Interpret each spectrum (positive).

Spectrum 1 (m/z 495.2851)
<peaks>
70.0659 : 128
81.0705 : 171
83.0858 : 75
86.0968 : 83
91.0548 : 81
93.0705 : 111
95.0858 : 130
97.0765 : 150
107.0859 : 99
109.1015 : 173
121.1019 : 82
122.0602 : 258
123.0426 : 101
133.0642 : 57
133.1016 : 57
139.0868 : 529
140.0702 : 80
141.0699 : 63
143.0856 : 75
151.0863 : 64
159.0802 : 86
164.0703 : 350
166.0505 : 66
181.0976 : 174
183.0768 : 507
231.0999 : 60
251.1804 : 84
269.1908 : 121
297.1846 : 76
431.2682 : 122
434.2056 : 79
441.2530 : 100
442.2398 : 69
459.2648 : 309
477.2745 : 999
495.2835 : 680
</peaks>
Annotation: Ion formula C29H39N2O5+; adduct and structure open. (p = 1.00). Eluted at 12.9 min.
Assigned peaks: 70.0659 C4H8N+; 81.0705 C6H9+; 83.0858 C6H11+; 86.0968 C5H12N+; 91.0548 C7H7+; 93.0705 C7H9+; 95.0858 C7H11+; 97.0765 C5H9N2+; 107.0859 C8H11+; 109.1015 C8H13+; 121.1019 C9H13+; 122.0602 C7H8NO+; 133.0642 C9H9O+; 133.1016 C10H13+; 139.0868 C7H11N2O+; 140.0702 C7H10NO2+; 141.0699 C11H9+; 143.0856 C11H11+; 151.0863 C8H11N2O+; 159.0802 C11H11O+; 164.0703 C9H10NO2+; 166.0505 C8H8NO3+; 181.0976 C9H13N2O2+; 183.0768 C8H11N2O3+; 251.1804 C19H23+; 269.1908 C19H25O+; 297.1846 C20H25O2+ (C9H14N2O3 lost); 431.2682 C25H37NO5+•; 441.2530 C29H33N2O2+ (3 H2O lost); 442.2398 C29H32NO3+ (2 H2O + NH3 lost); 459.2648 C29H35N2O3+ (2 H2O lost); 477.2745 C29H37N2O4+ (H2O lost); 495.2835 precursor

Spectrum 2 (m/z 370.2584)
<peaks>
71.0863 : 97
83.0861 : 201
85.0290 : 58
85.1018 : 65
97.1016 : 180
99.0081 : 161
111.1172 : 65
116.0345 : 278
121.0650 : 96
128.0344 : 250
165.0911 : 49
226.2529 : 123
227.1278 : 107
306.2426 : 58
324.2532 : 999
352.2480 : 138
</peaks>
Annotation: Ion C20H36NO5+, likely [M+H]+ of C20H35NO5; structure open. (p = 0.96). Eluted at 12.9 min.
Assigned peaks: 71.0863 C5H11+; 83.0861 C6H11+; 85.0290 C4H5O2+; 85.1018 C6H13+; 97.1016 C7H13+; 99.0081 C4H3O3+; 111.1172 C8H15+; 116.0345 C4H6NO3+; 121.0650 C8H9O+; 128.0344 C5H6NO3+; 165.0911 C10H13O2+; 226.2529 C15H32N+ (C5H4O5 lost); 227.1278 C12H19O4+ (C8H17NO lost); 306.2426 C19H32NO2+ (CH2O2 + H2O lost); 324.2532 C19H34NO3+ (CH2O2 lost); 352.2480 C20H34NO4+ (H2O lost)

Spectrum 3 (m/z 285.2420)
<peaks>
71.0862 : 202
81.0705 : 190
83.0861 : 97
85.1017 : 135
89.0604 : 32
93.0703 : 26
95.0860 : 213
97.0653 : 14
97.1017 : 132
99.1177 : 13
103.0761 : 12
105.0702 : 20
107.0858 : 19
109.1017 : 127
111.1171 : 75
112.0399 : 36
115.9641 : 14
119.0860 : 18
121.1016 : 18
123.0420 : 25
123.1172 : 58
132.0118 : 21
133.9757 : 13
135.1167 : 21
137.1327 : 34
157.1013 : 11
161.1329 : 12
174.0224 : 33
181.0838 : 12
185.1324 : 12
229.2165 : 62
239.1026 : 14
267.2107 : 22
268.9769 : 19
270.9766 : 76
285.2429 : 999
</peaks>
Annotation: Ion formula C17H33O3+; adduct and structure open. Likely class: Glycerolipids. (p = 1.00). Eluted at 13.0 min.
Assigned peaks: 71.0862 C5H11+; 81.0705 C6H9+; 83.0861 C6H11+; 85.1017 C6H13+; 93.0703 C7H9+ (C10H24O3 lost); 95.0860 C7H11+ (C10H22O3 lost); 97.0653 C6H9O+ (C11H24O2 lost); 97.1017 C7H13+ (C10H20O3 lost); 99.1177 C7H15+ (C10H18O3 lost); 103.0761 C5H11O2+ (C12H22O lost); 105.0702 C8H9+ (C9H24O3 lost); 107.0858 C8H11+ (C9H22O3 lost); 109.1017 C8H13+ (C9H20O3 lost); 111.1171 C8H15+ (C9H18O3 lost); 119.0860 C9H11+ (C8H22O3 lost); 121.1016 C9H13+ (C8H20O3 lost); 123.1172 C9H15+ (C8H18O3 lost); 135.1167 C10H15+ (C7H18O3 lost); 137.1327 C10H17+ (C7H16O3 lost); 229.2165 C14H29O2+ (C3H4O lost); 285.2429 precursor

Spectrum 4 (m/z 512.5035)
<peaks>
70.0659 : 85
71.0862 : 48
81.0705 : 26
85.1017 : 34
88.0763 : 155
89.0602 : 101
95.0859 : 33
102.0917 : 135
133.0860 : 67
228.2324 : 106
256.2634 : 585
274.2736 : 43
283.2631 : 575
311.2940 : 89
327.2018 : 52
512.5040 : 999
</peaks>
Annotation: Ion formula C32H66NO3+; adduct and structure open. (p = 0.99). Eluted at 13.1 min.
Assigned peaks: 70.0659 C4H8N+; 71.0862 C5H11+; 81.0705 C6H9+; 85.1017 C6H13+; 88.0763 C4H10NO+; 95.0859 C7H11+; 102.0917 C5H12NO+; 228.2324 C14H30NO+; 256.2634 C16H34NO+; 274.2736 C16H36NO2+; 283.2631 C18H35O2+; 311.2940 C20H39O2+; 512.5040 precursor

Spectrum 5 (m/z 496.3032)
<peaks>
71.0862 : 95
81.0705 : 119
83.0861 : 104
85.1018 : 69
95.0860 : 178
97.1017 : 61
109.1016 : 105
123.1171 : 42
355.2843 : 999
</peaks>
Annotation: Ion formula C23H47NO8P+; adduct and structure open. Likely class: Glycerophospholipids. (p = 1.00). Eluted at 13.1 min.
Assigned peaks: 71.0862 C5H11+; 81.0705 C6H9+; 83.0861 C6H11+; 85.1018 C6H13+; 95.0860 C7H11+; 97.1017 C7H13+; 109.1016 C8H13+; 123.1171 C9H15+; 355.2843 C21H39O4+ (C2H8NO4P lost)

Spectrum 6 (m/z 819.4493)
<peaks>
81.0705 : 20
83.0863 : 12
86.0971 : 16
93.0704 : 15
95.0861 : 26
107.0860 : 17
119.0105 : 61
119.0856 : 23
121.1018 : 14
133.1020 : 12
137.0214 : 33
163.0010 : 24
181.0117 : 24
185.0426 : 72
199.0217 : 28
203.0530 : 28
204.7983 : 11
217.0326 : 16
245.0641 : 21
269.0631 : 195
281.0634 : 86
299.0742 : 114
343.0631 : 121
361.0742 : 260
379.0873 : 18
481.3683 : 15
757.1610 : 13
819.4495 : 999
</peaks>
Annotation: Ion C42H68NaO14+, likely [M+Na]+ of C42H68O14; structure open. Likely class: Prenol lipids. (p = 0.98). Eluted at 13.2 min.
Ranked candidates for C42H68O14 [M+Na]+: Soyasaponin III, CC1(C)CC(O)C2(C)CCC3(C)C(=CCC4C5(C)CCC(OC6OC(C(=O)O)C(O)C(O)C6OC6OC(CO)C(O)C(O)C6O)C(C)(CO)C5CCC43C)C2C1 (0.47); CC1(C)CCC2(CO)C(O)CC3(C)C(=CCC4C5(C)CCC(OC6OC(C(=O)O)C(O)C(O)C6OC6OC(CO)C(O)C(O)C6O)C(C)(C)C5CCC43C)C2C1 (0.05); CC1(C)CCC2(C(=O)O)CCC3(C)C(CCC4C5(C)CCCC(C)(OC6OC(C(=O)O)C(O)C(O)C6OC6OC(CO)C(O)C(O)C6O)C5CCC43C)C2(C)C1 (0.04); something else (0.44)
Assigned peaks: 81.0705 C6H9+; 83.0863 C6H11+; 93.0704 C7H9+; 95.0861 C7H11+; 107.0860 C8H11+; 119.0105 C5H4NaO2+; 119.0856 C9H11+; 121.1018 C9H13+; 133.1020 C10H13+; 137.0214 C5H6NaO3+; 163.0010 C6H4NaO4+; 181.0117 C6H6NaO5+; 185.0426 C6H10NaO5+; 199.0217 C6H8NaO6+; 203.0530 C6H12NaO6+; 217.0326 C6H10NaO7+; 245.0641 C8H14NaO7+; 269.0631 C10H14NaO7+; 281.0634 C11H14NaO7+; 299.0742 C11H16NaO8+; 343.0631 C12H16NaO10+; 361.0742 C12H18NaO11+; 379.0873 C14H19O12+; 481.3683 C32H49O3+; 819.4495 precursor

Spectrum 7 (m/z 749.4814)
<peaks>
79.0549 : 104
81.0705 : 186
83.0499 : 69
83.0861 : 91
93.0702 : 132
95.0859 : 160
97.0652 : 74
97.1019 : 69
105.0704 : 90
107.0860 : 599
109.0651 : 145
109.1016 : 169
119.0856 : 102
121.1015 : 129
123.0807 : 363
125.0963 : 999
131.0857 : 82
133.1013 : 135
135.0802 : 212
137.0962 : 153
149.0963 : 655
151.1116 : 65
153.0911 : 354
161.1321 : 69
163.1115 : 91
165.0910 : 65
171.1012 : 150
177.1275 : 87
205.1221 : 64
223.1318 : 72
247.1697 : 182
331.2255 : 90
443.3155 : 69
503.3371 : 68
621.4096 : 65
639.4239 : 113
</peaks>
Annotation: Ion formula C42H69O11+; adduct and structure open. (p = 0.96). Eluted at 13.4 min.
Assigned peaks: 79.0549 C6H7+; 81.0705 C6H9+; 83.0499 C5H7O+; 83.0861 C6H11+; 93.0702 C7H9+; 95.0859 C7H11+; 97.0652 C6H9O+; 97.1019 C7H13+; 105.0704 C8H9+; 107.0860 C8H11+; 109.0651 C7H9O+; 109.1016 C8H13+; 119.0856 C9H11+; 121.1015 C9H13+; 123.0807 C8H11O+; 125.0963 C8H13O+; 131.0857 C10H11+; 133.1013 C10H13+; 135.0802 C9H11O+; 137.0962 C9H13O+; 149.0963 C10H13O+; 151.1116 C10H15O+; 153.0911 C9H13O2+; 161.1321 C12H17+; 163.1115 C11H15O+; 165.0910 C10H13O2+; 171.1012 C9H15O3+; 177.1275 C12H17O+; 205.1221 C13H17O2+; 247.1697 C16H23O2+; 443.3155 C28H43O4+; 503.3371 C30H47O6+

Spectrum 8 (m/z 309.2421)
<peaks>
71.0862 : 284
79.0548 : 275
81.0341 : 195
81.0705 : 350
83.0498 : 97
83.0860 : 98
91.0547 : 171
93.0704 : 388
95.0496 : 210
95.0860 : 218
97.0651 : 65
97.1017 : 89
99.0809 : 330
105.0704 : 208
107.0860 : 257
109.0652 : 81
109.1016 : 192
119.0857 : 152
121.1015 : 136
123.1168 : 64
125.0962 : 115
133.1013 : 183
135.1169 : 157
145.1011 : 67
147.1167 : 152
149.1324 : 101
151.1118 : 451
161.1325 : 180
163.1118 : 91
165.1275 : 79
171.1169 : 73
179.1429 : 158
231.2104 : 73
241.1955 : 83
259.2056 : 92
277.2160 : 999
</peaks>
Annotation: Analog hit: FA 18:3;O | [M+H]+ | delta +14.0157 | +CH2. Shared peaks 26, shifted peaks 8. Likely C19H32O3, observed as [M+H]+. Probably one more CH2 (methylated form or homolog); the site is not known. The formula is firmer than the structure. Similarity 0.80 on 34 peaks. Eluted at 13.5 min.
Assigned peaks: 71.0862 C5H11+; 79.0548 C6H7+; 81.0341 C5H5O+; 81.0705 C6H9+; 83.0498 C5H7O+; 83.0860 C6H11+; 91.0547 C7H7+; 93.0704 C7H9+; 95.0496 C6H7O+; 95.0860 C7H11+; 97.0651 C6H9O+; 97.1017 C7H13+; 99.0809 C6H11O+; 105.0704 C8H9+; 107.0860 C8H11+; 109.0652 C7H9O+; 109.1016 C8H13+; 119.0857 C9H11+ (C10H22O3 lost); 121.1015 C9H13+ (C10H20O3 lost); 123.1168 C9H15+ (C10H18O3 lost); 125.0962 C8H13O+ (C11H20O2 lost); 133.1013 C10H13+ (C9H20O3 lost); 135.1169 C10H15+ (C9H18O3 lost); 145.1011 C11H13+ (C8H20O3 lost); 147.1167 C11H15+ (C8H18O3 lost); 149.1324 C11H17+ (C8H16O3 lost); 151.1118 C10H15O+ (C9H18O2 lost); 161.1325 C12H17+ (C7H16O3 lost); 165.1275 C11H17O+ (C8H16O2 lost); 179.1429 C12H19O+ (C7H14O2 lost); 259.2056 C18H27O+ (CH6O2 lost); 277.2160 C18H29O2+ (CH4O lost)

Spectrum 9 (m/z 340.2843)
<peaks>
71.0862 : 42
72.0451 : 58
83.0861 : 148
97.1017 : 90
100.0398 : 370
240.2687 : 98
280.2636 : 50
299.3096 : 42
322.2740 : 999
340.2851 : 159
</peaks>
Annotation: Ion C20H38NO3+, likely [M+H]+ of C20H37NO3; structure open. Likely class: Fatty Acyls. (p = 0.89). Eluted at 13.5 min.
Ranked candidates for C20H37NO3 [M+H]+: CCCCCCC=CCCCCCCCCNC(=O)CCC(=O)O (in silico) (0.20); something else (0.80)
Assigned peaks: 71.0862 C5H11+; 72.0451 C3H6NO+; 83.0861 C6H11+; 97.1017 C7H13+; 100.0398 C4H6NO2+; 240.2687 C16H34N+ (C4H4O3 lost); 280.2636 C18H34NO+ (C2H4O2 lost); 322.2740 C20H36NO2+ (H2O lost); 340.2851 precursor

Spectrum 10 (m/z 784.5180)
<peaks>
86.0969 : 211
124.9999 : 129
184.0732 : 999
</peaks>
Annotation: Not annotated. Eluted at 13.5 min.

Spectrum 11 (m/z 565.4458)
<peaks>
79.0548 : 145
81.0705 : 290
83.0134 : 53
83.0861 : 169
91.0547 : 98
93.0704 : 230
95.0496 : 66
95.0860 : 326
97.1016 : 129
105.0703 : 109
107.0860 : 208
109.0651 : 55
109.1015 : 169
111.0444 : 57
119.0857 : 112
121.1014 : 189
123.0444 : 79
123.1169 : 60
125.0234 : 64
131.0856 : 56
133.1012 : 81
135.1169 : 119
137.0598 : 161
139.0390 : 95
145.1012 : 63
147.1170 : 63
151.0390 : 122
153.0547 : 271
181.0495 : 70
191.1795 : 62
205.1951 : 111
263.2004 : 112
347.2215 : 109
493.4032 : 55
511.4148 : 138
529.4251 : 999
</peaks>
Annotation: Ion C34H61O6+, likely [M+H]+ of C34H60O6; structure open. (p = 0.87). Eluted at 13.7 min.
Assigned peaks: 79.0548 C6H7+; 81.0705 C6H9+; 83.0134 C4H3O2+; 83.0861 C6H11+; 91.0547 C7H7+; 93.0704 C7H9+; 95.0496 C6H7O+; 95.0860 C7H11+; 97.1016 C7H13+; 105.0703 C8H9+; 107.0860 C8H11+; 109.0651 C7H9O+; 109.1015 C8H13+; 111.0444 C6H7O2+; 119.0857 C9H11+; 121.1014 C9H13+; 123.0444 C7H7O2+; 123.1169 C9H15+; 125.0234 C6H5O3+; 131.0856 C10H11+; 133.1012 C10H13+; 135.1169 C10H15+; 137.0598 C8H9O2+; 139.0390 C7H7O3+; 145.1012 C11H13+; 147.1170 C11H15+; 151.0390 C8H7O3+; 153.0547 C8H9O3+; 181.0495 C9H9O4+; 191.1795 C14H23+; 205.1951 C15H25+; 263.2004 C17H27O2+; 511.4148 C34H55O3+ (3 H2O lost); 529.4251 C34H57O4+ (2 H2O lost)

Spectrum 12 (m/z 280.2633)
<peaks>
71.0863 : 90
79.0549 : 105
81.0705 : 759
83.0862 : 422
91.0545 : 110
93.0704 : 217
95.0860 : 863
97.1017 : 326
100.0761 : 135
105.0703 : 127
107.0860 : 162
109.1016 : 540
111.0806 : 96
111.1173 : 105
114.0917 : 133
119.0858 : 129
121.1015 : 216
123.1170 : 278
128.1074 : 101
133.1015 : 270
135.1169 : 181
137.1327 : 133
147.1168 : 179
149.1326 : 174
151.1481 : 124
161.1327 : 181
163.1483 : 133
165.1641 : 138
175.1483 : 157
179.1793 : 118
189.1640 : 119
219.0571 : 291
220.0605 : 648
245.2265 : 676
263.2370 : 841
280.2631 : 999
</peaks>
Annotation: Ion formula C18H34NO+; adduct and structure open. (p = 0.99). Eluted at 13.7 min.
Assigned peaks: 71.0863 C5H11+; 79.0549 C6H7+; 81.0705 C6H9+ (C12H25NO lost); 83.0862 C6H11+ (C12H23NO lost); 91.0545 C7H7+ (C11H27NO lost); 93.0704 C7H9+ (C11H25NO lost); 95.0860 C7H11+ (C11H23NO lost); 97.1017 C7H13+ (C11H21NO lost); 100.0761 C5H10NO+ (C13H24 lost); 105.0703 C8H9+ (C10H25NO lost); 107.0860 C8H11+ (C10H23NO lost); 109.1016 C8H13+ (C10H21NO lost); 111.0806 C7H11O+ (C11H23N lost); 111.1173 C8H15+ (C10H19NO lost); 114.0917 C6H12NO+ (C12H22 lost); 119.0858 C9H11+ (C9H23NO lost); 121.1015 C9H13+ (C9H21NO lost); 123.1170 C9H15+ (C9H19NO lost); 128.1074 C7H14NO+ (C11H20 lost); 133.1015 C10H13+ (C8H21NO lost); 135.1169 C10H15+ (C8H19NO lost); 137.1327 C10H17+ (C8H17NO lost); 147.1168 C11H15+ (C7H19NO lost); 149.1326 C11H17+ (C7H17NO lost); 151.1481 C11H19+ (C7H15NO lost); 163.1483 C12H19+ (C6H15NO lost); 165.1641 C12H21+ (C6H13NO lost); 179.1793 C13H23+ (C5H11NO lost); 245.2265 C18H29+ (H2O + NH3 lost); 263.2370 C18H31O+ (NH3 lost); 280.2631 precursor

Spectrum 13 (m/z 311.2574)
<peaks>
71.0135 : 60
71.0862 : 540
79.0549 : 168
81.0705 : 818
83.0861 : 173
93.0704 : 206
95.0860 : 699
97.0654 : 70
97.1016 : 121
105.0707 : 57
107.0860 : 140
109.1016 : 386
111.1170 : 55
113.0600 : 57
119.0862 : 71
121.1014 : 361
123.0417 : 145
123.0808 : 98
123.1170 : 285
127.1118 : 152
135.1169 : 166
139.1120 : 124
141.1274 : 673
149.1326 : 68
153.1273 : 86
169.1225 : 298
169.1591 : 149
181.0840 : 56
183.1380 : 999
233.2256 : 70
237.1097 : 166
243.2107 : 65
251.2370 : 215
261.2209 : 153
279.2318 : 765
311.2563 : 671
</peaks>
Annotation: No annotation. Eluted at 13.7 min.

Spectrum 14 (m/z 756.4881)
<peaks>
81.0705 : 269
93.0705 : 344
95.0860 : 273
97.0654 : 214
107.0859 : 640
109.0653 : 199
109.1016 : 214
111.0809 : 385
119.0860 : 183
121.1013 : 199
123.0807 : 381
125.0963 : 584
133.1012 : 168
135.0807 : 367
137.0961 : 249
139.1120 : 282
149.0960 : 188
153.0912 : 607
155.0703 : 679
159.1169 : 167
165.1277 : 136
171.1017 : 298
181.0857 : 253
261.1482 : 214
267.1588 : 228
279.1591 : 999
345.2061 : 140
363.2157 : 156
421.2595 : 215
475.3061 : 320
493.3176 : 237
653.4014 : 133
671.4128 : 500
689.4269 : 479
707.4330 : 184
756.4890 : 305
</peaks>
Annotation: Ion C40H70NO12+, likely [M+NH4]+ of C40H66O12; structure open. (p = 0.90). Eluted at 13.8 min.
Assigned peaks: 81.0705 C6H9+; 93.0705 C7H9+; 95.0860 C7H11+; 97.0654 C6H9O+; 107.0859 C8H11+; 109.0653 C7H9O+; 109.1016 C8H13+; 111.0809 C7H11O+; 119.0860 C9H11+; 121.1013 C9H13+; 123.0807 C8H11O+; 125.0963 C8H13O+; 133.1012 C10H13+; 135.0807 C9H11O+; 137.0961 C9H13O+; 139.1120 C9H15O+; 149.0960 C10H13O+; 153.0912 C9H13O2+; 155.0703 C8H11O3+; 159.1169 C12H15+; 165.1277 C11H17O+; 171.1017 C9H15O3+; 181.0857 C10H13O3+; 261.1482 C16H21O3+; 267.1588 C15H23O4+; 279.1591 C16H23O4+; 345.2061 C21H29O4+; 421.2595 C24H37O6+; 475.3061 C28H43O6+; 493.3176 C28H45O7+; 689.4269 C39H61O10+ (CH9NO2 lost); 756.4890 precursor

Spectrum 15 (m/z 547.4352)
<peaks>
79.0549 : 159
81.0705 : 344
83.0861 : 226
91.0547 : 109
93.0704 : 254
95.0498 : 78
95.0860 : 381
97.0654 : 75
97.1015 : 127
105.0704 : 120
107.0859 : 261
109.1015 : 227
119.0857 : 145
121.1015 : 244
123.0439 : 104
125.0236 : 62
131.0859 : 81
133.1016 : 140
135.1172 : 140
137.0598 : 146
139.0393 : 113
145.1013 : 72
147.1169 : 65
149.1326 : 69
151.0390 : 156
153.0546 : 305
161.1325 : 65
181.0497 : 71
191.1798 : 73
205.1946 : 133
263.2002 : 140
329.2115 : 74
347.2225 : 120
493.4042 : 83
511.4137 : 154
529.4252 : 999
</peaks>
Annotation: Ion formula C34H59O5+; adduct and structure open. (p = 0.99). Eluted at 13.8 min.
Assigned peaks: 79.0549 C6H7+; 81.0705 C6H9+; 83.0861 C6H11+; 91.0547 C7H7+; 93.0704 C7H9+; 95.0498 C6H7O+; 95.0860 C7H11+; 97.0654 C6H9O+; 97.1015 C7H13+; 105.0704 C8H9+; 107.0859 C8H11+; 109.1015 C8H13+; 119.0857 C9H11+; 121.1015 C9H13+; 123.0439 C7H7O2+; 125.0236 C6H5O3+; 131.0859 C10H11+; 133.1016 C10H13+; 135.1172 C10H15+; 137.0598 C8H9O2+; 139.0393 C7H7O3+; 145.1013 C11H13+; 147.1169 C11H15+; 149.1326 C11H17+; 151.0390 C8H7O3+; 153.0546 C8H9O3+; 161.1325 C12H17+; 181.0497 C9H9O4+; 191.1798 C14H23+; 205.1946 C15H25+; 263.2002 C17H27O2+; 347.2225 C21H31O4+; 493.4042 C34H53O2+ (3 H2O lost); 529.4252 C34H57O4+ (H2O lost)

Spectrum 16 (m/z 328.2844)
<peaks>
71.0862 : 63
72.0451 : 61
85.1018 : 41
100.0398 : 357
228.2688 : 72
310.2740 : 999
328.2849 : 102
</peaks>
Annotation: Ion formula C19H38NO3+; adduct and structure open. (p = 0.99). Eluted at 13.9 min.
Ranked candidates for C19H37NO3 [M+H]+: 4-oxo-4-(pentadecylamino)butanoic acid, CCCCCCCCCCCCCCCNC(=O)CCC(=O)O (0.12); N-(2-hydroxyethyl)-2-tetradecyloxirane-2-carboxamide, CCCCCCCCCCCCCCC1(C(=O)NCCO)CO1 (0.05); something else (0.83)
Assigned peaks: 71.0862 C5H11+; 72.0451 C3H6NO+; 85.1018 C6H13+; 100.0398 C4H6NO2+; 228.2688 C15H34N+ (C4H4O3 lost); 310.2740 C19H36NO2+ (H2O lost); 328.2849 precursor

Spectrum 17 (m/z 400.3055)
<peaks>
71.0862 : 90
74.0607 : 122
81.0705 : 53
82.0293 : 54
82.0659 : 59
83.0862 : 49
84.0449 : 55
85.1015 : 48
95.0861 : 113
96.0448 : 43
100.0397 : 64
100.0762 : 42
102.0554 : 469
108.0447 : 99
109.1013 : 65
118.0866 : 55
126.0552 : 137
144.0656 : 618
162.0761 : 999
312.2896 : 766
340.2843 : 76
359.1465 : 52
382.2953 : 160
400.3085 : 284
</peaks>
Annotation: Ion C22H42NO5+, likely [M+H]+ of C22H41NO5; structure open. (p = 0.71). Eluted at 13.9 min.
Assigned peaks: 71.0862 C5H11+; 74.0607 C3H8NO+; 81.0705 C6H9+; 82.0293 C4H4NO+; 82.0659 C5H8N+; 83.0862 C6H11+; 84.0449 C4H6NO+; 85.1015 C6H13+; 95.0861 C7H11+; 96.0448 C5H6NO+; 100.0397 C4H6NO2+; 100.0762 C5H10NO+; 102.0554 C4H8NO2+; 108.0447 C6H6NO+; 109.1013 C8H13+; 118.0866 C5H12NO2+; 126.0552 C6H8NO2+; 144.0656 C6H10NO3+; 162.0761 C6H12NO4+; 312.2896 C19H38NO2+ (C3H4O3 lost); 340.2843 C20H38NO3+ (C2H4O2 lost); 382.2953 C22H40NO4+ (H2O lost); 400.3085 precursor

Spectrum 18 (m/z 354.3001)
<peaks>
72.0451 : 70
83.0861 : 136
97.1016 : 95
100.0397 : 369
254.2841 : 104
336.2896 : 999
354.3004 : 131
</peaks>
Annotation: Ion C21H40NO3+, likely [M+H]+ of C21H39NO3; structure open. Likely class: Fatty Acyls. (p = 0.80). Eluted at 13.9 min.
Ranked candidates for C21H39NO3 [M+H]+: CCCCCCCCC=CCCCCCCCNC(=O)CCC(=O)O (in silico) (0.20); something else (0.80)
Assigned peaks: 72.0451 C3H6NO+; 83.0861 C6H11+; 97.1016 C7H13+; 100.0397 C4H6NO2+; 254.2841 C17H36N+ (C4H4O3 lost); 336.2896 C21H38NO2+ (H2O lost); 354.3004 precursor

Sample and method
Organism or sample type: Streptomyces clavuligerus
Strain: ATCC 27064
Dataset: Streptomyces clavuligerus Lab
